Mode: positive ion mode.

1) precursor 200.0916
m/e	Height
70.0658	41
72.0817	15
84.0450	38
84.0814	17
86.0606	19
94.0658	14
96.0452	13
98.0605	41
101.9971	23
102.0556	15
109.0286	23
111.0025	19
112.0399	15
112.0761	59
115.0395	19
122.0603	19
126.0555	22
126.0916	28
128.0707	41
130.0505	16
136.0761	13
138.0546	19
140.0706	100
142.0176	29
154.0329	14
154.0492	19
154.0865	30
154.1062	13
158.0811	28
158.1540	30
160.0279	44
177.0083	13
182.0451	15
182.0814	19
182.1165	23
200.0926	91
Fragments: 140.0706 C7H10NO2+, 112.0761 C6H10NO+, 98.0605 C5H8NO+. Composition C9H14NO4+; not identified further. Estimated probability 0.99. Eluted at 276 s.

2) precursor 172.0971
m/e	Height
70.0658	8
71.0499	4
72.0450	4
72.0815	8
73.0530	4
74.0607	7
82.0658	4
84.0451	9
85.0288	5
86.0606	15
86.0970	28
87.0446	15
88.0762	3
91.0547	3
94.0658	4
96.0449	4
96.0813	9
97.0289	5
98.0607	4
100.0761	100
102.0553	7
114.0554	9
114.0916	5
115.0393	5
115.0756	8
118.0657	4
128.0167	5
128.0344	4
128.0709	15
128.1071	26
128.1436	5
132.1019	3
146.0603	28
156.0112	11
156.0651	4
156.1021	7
Fragments: 128.1071 C7H14NO+, 100.0761 C5H10NO+, 86.0970 C5H12N+, 86.0606 C4H8NO+. Composition C8H14NO3+; not identified further. Estimated probability 0.99. Eluted at 286 s.

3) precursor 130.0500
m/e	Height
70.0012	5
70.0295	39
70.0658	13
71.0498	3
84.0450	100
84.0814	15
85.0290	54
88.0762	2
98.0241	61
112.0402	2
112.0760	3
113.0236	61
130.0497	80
Composition C5H8NO3+; not identified further. Estimated probability 0.99. Eluted at 282 s.

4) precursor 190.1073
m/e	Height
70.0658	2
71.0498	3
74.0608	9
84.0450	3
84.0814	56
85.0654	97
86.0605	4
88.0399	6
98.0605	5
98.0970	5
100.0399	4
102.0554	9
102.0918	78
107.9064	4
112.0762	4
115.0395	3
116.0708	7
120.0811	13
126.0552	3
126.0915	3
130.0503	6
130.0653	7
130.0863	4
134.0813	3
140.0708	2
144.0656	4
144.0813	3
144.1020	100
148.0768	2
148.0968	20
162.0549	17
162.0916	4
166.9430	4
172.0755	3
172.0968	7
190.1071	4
Fragments: 148.0968 C6H14NO3+, 144.1020 C7H14NO2+, 102.0918 C5H12NO+, 102.0554 C4H8NO2+, 85.0654 C5H9O+, 84.0814 C5H10N+. Composition C8H16NO4+; not identified further. Estimated probability 1.00. Eluted at 294 s.

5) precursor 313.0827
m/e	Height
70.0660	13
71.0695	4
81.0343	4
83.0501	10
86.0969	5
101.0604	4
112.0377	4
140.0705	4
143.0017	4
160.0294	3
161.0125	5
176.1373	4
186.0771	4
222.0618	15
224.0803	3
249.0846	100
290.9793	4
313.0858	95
Unassigned. Eluted at 282 s.

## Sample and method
Species named by the depositors: Streptomyces
Mass spectrometer: Q Exactive
Study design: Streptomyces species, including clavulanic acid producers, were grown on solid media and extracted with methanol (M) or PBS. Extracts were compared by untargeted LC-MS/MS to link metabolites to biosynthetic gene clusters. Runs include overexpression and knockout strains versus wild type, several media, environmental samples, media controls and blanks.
Sample: extract: methanol; genotype: wild type
Data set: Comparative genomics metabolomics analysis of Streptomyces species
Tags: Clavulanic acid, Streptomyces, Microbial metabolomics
